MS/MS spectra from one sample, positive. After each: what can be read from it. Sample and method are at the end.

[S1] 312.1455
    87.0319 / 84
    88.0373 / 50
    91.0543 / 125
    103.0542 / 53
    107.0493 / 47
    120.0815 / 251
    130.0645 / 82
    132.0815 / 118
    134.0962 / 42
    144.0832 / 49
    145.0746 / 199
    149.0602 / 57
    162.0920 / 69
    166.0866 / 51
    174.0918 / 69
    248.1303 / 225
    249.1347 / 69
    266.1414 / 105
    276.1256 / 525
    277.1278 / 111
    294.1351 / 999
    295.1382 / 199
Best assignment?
Fragments: 294.1351 C15H20NO5+, 276.1256 C15H18NO4+, 120.0815 C8H10N+. Likely formula C15H21NO6 ([M+H]+, ion C15H22NO6+). Retention 2.6 min.
Chance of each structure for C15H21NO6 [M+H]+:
CC1OC(O)(CNC(Cc2ccccc2)C(=O)O)C(O)C1O (in silico) 0.13
none of these 0.87

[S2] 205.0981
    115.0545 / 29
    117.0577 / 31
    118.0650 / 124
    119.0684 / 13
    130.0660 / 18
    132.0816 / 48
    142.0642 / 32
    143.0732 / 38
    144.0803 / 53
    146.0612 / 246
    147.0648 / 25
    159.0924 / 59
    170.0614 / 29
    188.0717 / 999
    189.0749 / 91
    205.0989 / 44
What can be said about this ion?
Neutral losses: H3N (ammonia) to 188.0717. Putatively Tryptophan (C11H12N2O2, [M+H]+): NC(Cc1c[nH]c2ccccc12)C(=O)O Ambiguous: O=C(O)CNCc1c[nH]c2ccccc12 fits too. Belongs to Indoles and derivatives. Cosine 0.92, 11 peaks. Retention 2.5 min.

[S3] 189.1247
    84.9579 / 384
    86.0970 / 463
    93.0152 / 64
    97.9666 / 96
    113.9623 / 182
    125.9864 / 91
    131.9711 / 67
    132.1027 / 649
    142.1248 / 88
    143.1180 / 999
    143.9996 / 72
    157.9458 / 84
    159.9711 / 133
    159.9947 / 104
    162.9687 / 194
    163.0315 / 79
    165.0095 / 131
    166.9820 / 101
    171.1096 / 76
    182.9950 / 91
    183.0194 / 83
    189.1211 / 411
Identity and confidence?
Peaks explained: 143.1180 C7H15N2O+, 132.1027 C6H14NO2+, 86.0970 C5H12N+. Likely formula C8H16N2O3 ([M+H]+, ion C8H17N2O3+). Class: Carboxylic acids and derivatives. Retention 1.3 min.
Chance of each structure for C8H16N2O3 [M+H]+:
Gly-Leu, CC(C)CC(NC(=O)CN)C(=O)O 0.35
Gly-Ile, CCC(C)C(NC(=O)CN)C(=O)O 0.25
3-methyl-2-(methylcarbamoylamino)pentanoic acid, CCC(C)C(NC(=O)NC)C(=O)O 0.05
none of these 0.35

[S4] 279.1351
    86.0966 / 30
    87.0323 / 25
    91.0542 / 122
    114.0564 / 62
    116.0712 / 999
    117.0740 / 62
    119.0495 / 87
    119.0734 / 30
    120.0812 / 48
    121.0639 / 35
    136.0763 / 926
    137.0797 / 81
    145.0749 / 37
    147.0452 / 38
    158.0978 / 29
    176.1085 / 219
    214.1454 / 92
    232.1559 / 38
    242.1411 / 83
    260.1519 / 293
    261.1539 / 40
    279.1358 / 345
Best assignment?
Peaks explained: 136.0763 C8H10NO+, 119.0495 C8H7O+, 116.0712 C5H10NO2+, 91.0542 C7H7+. Tentative: tyrosyl-proline (C14H18N2O4, [M+H]+), NC(Cc1ccc(O)cc1)C(=O)N1CCCC1C(=O)O, or a close isomer. Class: Organic acids and derivatives / Carboxylic acids and derivatives. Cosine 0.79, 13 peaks. Retention 2.6 min.

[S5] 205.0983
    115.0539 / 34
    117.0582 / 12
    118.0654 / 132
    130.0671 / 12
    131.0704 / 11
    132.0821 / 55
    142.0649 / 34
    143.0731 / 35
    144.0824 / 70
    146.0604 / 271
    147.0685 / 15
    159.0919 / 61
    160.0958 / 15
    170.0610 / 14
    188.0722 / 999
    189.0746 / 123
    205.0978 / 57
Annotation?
Peaks explained: 188.0722 C11H10NO2+, 159.0919 C10H11N2+, 146.0604 C9H8NO+, 142.0649 C10H8N+, 132.0821 C9H10N+, 118.0654 C8H8N+. [M+H]+, C11H12N2O2, NC(Cc1c[nH]c2ccccc12)C(=O)O, Tryptophan [level 2] Alternative with the same formula: O=C(O)CNCc1c[nH]c2ccccc12. Belongs to Organoheterocyclic compounds / Indoles and derivatives. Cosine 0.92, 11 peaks. Retention 2.5 min.

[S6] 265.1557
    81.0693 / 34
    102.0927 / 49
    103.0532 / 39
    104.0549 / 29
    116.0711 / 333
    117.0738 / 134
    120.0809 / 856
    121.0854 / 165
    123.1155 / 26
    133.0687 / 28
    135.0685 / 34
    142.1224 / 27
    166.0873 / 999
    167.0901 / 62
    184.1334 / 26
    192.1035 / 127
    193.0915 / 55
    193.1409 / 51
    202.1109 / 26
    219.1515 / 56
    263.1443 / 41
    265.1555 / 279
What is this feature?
Fragment formulas: 192.1035 C11H14NO2+, 166.0873 C9H12NO2+, 120.0809 C8H10N+, 116.0711 C5H10NO2+, 102.0927 C5H12NO+. Likely formula C14H20N2O3 ([M+H]+, ion C14H21N2O3+). Class: Carboxylic acids and derivatives. Retention 2.7 min.
Chance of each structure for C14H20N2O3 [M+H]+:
Valylphenylalanine, CC(C)C(N)C(=O)NC(Cc1ccccc1)C(=O)O 0.30
none of these 0.70

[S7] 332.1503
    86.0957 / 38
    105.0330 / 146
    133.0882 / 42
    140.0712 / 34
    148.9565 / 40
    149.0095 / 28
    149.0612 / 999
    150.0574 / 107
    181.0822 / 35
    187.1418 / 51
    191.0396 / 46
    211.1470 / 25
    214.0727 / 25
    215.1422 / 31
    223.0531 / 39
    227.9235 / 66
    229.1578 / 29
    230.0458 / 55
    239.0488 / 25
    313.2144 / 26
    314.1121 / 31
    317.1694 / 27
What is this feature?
Main product ions: 230.0458 C12H8NO4+, 149.0612 C9H9O2+, 105.0330 C7H5O+. Composition C18H22NO5+; not identified further. Retention 2.2 min.

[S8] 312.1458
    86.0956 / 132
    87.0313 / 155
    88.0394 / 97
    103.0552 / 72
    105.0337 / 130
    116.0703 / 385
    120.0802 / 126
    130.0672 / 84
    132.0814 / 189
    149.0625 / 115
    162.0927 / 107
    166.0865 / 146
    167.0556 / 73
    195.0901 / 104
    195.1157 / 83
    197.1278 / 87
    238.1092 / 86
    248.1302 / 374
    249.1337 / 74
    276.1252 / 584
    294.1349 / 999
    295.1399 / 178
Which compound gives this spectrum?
Fragments: 294.1349 C15H20NO5+, 276.1252 C15H18NO4+, 248.1302 C14H18NO3+, 116.0703 C5H10NO2+. Likely formula C15H21NO6 ([M+H]+, ion C15H22NO6+). Retention 2.7 min.

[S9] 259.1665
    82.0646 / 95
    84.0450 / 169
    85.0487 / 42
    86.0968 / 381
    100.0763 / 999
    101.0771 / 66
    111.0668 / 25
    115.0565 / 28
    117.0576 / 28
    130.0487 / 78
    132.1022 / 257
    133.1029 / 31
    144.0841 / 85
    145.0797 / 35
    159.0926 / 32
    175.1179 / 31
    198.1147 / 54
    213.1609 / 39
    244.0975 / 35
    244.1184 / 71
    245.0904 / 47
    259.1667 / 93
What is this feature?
Assigned ions: 132.1022 C6H14NO2+, 100.0763 C5H10NO+, 86.0968 C5H12N+, 84.0450 C4H6NO+, 82.0646 C5H8N+. Likely formula C12H22N2O4 ([M+H]+, ion C12H23N2O4+). Class: Carboxylic acids and derivatives. Retention 2.6 min.

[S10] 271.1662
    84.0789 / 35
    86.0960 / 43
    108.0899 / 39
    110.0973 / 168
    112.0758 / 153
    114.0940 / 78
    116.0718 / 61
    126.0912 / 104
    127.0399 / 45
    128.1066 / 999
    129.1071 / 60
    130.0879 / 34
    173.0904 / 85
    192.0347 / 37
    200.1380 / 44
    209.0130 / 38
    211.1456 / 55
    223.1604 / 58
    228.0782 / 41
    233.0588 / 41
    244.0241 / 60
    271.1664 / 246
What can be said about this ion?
Fragments: 128.1066 C7H14NO+, 112.0758 C6H10NO+, 110.0973 C7H12N+. Likely formula C13H22N2O4 ([M+H]+, ion C13H23N2O4+). Retention 2.5 min.

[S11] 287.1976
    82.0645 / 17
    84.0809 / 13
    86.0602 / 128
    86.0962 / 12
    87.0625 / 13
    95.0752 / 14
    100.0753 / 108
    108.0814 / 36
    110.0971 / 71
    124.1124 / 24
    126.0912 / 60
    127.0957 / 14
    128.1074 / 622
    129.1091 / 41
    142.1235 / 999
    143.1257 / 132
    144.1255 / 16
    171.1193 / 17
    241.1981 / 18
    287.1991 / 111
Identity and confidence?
Main product ions: 142.1235 C8H16NO+, 128.1074 C7H14NO+, 86.0602 C4H8NO+. Likely formula C14H26N2O4 ([M+H]+, ion C14H27N2O4+). Class: Carboxylic acids and derivatives. Retention 2.7 min.

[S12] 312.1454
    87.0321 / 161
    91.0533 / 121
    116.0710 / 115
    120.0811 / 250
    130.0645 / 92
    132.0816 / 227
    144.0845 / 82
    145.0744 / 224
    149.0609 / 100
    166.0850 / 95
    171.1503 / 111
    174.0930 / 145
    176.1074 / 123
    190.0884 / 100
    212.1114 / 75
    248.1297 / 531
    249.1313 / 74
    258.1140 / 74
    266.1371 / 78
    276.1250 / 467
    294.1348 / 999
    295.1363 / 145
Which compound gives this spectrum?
Fragments: 294.1348 C15H20NO5+, 276.1250 C15H18NO4+, 248.1297 C14H18NO3+. Likely formula C15H21NO6 ([M+H]+, ion C15H22NO6+). Retention 2.6 min.
Chance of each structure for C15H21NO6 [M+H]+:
CC1OC(O)(CNC(Cc2ccccc2)C(=O)O)C(O)C1O (in silico) 0.13
none of these 0.87

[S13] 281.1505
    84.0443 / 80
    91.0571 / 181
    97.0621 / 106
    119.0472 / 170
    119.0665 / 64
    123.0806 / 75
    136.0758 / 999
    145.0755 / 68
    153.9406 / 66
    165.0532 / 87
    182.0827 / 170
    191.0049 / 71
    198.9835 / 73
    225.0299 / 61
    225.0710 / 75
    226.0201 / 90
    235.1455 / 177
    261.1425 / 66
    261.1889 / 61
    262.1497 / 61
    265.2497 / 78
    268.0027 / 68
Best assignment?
Fragments: 235.1455 C13H19N2O2+, 182.0827 C9H12NO3+, 136.0758 C8H10NO+, 123.0806 C8H11O+, 84.0443 C4H6NO+. Likely formula C14H20N2O4 ([M+H]+, ion C14H21N2O4+). Class: Carboxylic acids and derivatives. Retention 2.0 min.
Chance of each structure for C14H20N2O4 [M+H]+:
Val-Tyr, CC(C)C(N)C(=O)NC(Cc1ccc(O)cc1)C(=O)O 0.05
CCCC(N)C(=O)NC(Cc1ccc(O)cc1)C(=O)O 0.05
CCCC(NC(=O)C(N)Cc1ccc(O)cc1)C(=O)O (in silico) 0.04
none of these 0.86

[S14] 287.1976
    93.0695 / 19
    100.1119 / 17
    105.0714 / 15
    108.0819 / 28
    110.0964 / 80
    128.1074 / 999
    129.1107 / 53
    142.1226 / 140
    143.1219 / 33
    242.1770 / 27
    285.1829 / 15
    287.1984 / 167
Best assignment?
Fragment formulas: 142.1226 C8H16NO+, 128.1074 C7H14NO+, 110.0964 C7H12N+. Likely formula C14H26N2O4 ([M+H]+, ion C14H27N2O4+). Class: Carboxylic acids and derivatives. Retention 2.7 min.

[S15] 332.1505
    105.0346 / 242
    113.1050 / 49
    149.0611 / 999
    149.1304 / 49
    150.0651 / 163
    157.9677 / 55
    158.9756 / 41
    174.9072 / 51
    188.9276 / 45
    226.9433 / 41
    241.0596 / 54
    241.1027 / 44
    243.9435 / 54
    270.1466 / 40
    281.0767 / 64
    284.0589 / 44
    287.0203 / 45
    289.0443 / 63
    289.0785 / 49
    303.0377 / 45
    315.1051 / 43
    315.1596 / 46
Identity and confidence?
Fragments: 149.0611 C9H9O2+, 105.0346 C7H5O+. Composition C18H22NO5+; not identified further. Retention 1.5 min.

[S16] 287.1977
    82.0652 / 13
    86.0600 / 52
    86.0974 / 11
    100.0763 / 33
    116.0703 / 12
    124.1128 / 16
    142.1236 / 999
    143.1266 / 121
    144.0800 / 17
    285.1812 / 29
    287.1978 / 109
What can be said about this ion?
Main product ions: 142.1236 C8H16NO+, 86.0600 C4H8NO+. Likely formula C14H26N2O4 ([M+H]+, ion C14H27N2O4+). Class: Carboxylic acids and derivatives. Retention 2.7 min.

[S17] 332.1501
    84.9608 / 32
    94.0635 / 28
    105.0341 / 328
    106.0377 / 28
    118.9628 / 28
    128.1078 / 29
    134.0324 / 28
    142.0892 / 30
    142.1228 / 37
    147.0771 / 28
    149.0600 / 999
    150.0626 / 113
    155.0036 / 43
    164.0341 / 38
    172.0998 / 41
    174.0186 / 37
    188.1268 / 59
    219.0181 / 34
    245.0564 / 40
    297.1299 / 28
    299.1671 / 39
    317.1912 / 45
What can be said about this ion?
Fragment formulas: 149.0600 C9H9O2+, 105.0341 C7H5O+. Composition C18H22NO5+; not identified further. Retention 0.9 min.

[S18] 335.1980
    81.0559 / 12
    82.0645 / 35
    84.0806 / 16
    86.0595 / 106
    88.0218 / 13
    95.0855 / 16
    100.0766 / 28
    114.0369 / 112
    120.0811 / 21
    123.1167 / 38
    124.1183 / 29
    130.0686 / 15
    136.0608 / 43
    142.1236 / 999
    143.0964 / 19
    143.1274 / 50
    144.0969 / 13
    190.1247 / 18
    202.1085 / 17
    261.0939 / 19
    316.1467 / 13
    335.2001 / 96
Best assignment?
Main product ions: 142.1236 C8H16NO+, 136.0608 C4H10NO4+, 86.0595 C4H8NO+. Likely formula C18H26N2O4 ([M+H]+, ion C18H27N2O4+). Class: Carboxylic acids and derivatives. Retention 2.9 min.

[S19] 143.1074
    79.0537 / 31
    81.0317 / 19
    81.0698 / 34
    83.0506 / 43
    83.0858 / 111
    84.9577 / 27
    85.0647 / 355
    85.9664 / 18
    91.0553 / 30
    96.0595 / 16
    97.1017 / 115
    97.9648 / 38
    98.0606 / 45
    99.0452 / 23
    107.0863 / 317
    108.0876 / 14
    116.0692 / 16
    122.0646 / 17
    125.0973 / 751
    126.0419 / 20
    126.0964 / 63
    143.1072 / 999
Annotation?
Assigned ions: 125.0973 C8H13O+, 107.0863 C8H11+, 97.1017 C7H13+, 85.0647 C5H9O+. Likely formula C8H14O2 ([M+H]+, ion C8H15O2+). Retention 2.6 min.

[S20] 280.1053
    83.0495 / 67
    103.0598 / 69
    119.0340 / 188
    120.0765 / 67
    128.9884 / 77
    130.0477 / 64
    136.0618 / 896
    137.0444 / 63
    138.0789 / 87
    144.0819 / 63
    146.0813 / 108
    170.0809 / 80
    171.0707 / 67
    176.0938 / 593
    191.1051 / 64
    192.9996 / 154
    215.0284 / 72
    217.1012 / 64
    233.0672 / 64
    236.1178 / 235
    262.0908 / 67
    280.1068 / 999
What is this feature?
Fragment formulas: 233.0672 C10H9N4O3+, 176.0938 C8H10N5+, 170.0809 C8H12NO3+, 120.0765 C3H10N3O2+, 119.0340 C4H7O4+, 83.0495 C5H7O+. Best ion formula, uncertain: C11H14N5O4+. Retention 0.9 min.
Chance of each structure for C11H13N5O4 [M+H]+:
decoyinine, C=C1OC(CO)(n2cnc3c(N)ncnc32)C(O)C1O 0.22
Nc1ncnc2c1ncn2C12COCC(O1)C(O)C2O 0.04
none of these 0.74

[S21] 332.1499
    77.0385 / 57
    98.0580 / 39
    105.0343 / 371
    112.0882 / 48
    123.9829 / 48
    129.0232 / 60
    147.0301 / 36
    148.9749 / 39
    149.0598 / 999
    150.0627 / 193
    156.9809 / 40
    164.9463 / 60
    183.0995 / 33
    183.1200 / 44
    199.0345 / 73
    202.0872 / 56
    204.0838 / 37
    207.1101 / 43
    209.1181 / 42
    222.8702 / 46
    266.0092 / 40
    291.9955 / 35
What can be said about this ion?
Assigned ions: 149.0598 C9H9O2+, 105.0343 C7H5O+. Composition C18H22NO5+; not identified further. Retention 1.6 min.

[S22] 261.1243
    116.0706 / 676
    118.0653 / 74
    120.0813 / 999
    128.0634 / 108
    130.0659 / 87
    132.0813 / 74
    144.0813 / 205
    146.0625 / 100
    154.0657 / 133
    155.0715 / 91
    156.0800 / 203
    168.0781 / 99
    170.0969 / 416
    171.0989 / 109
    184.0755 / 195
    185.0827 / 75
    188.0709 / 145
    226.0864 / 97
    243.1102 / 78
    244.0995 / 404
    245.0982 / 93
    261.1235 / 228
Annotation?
Main product ions: 170.0969 C12H12N+, 120.0813 C8H10N+, 116.0706 C5H10NO2+. Likely formula C14H16N2O3 ([M+H]+, ion C14H17N2O3+). Retention 2.7 min.

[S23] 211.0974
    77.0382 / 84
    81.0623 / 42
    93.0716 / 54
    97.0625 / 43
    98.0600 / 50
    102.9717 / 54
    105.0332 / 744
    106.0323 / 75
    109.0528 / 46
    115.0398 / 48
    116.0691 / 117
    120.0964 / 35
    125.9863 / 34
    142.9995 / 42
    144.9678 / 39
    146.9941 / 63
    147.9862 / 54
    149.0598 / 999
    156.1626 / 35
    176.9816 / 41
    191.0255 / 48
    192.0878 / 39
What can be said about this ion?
Peaks explained: 149.0598 C9H9O2+, 105.0332 C7H5O+, 77.0382 C6H5+. Likely formula C11H14O4 ([M+H]+, ion C11H15O4+). Retention 0.8 min.
Chance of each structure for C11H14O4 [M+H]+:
2-(2-Hydroxyethoxy)ethyl benzoate, O=C(OCCOCCO)c1ccccc1 0.38
2-(methoxymethoxy)ethyl benzoate, COCOCCOC(=O)c1ccccc1 0.06
none of these 0.56

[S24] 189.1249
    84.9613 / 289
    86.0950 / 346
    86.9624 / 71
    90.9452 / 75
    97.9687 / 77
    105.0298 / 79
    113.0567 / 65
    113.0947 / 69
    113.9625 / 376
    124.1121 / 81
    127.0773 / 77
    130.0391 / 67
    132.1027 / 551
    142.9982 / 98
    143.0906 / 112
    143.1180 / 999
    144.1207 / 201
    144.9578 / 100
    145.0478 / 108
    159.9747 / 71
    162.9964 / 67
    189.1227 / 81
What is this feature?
Likely formula C8H16N2O3 ([M+H]+, ion C8H17N2O3+). Class: Carboxylic acids and derivatives. Retention 1.3 min.
Chance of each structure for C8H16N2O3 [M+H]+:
Gly-Leu, CC(C)CC(NC(=O)CN)C(=O)O 0.26
Gly-Ile, CCC(C)C(NC(=O)CN)C(=O)O 0.04
none of these 0.70

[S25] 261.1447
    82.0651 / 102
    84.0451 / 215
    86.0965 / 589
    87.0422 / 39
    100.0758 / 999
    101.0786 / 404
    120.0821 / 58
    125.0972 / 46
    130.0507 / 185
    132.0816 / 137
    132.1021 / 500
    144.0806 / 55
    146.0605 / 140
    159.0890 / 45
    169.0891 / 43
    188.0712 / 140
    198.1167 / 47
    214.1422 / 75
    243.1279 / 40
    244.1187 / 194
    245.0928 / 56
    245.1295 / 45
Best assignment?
Fragment formulas: 132.1021 C6H14NO2+, 100.0758 C5H10NO+, 86.0965 C5H12N+, 84.0451 C4H6NO+. Likely formula C11H20N2O5 ([M+H]+, ion C11H21N2O5+). Class: Carboxylic acids and derivatives. Retention 2.6 min.
Chance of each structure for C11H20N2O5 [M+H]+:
gamma-Glutamylleucine, CC(C)CC(NC(=O)CCC(N)C(=O)O)C(=O)O 0.22
gamma-Glu-Ile, CCC(C)C(NC(=O)CCC(N)C(=O)O)C(=O)O 0.15
2-[[(4S)-4-amino-4-carboxybutanoyl]amino]hexanoic acid, CCCCC(NC(=O)CCC(N)C(=O)O)C(=O)O 0.05
none of these 0.58

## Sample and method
Organism or sample type: Homo sapiens
Mass spectrometer: maXis
Study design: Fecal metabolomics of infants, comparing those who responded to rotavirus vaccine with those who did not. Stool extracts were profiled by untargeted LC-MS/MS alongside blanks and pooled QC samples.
Treatment: antibiotic use: Never
Cesarean delivery: No
Clinical group: rotavirus vaccine responder
Material: stool
Extract: 90% ethanol
Title: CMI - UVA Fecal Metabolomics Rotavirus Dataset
Tags: CMI, GNPS, Fecal, Metabolomics
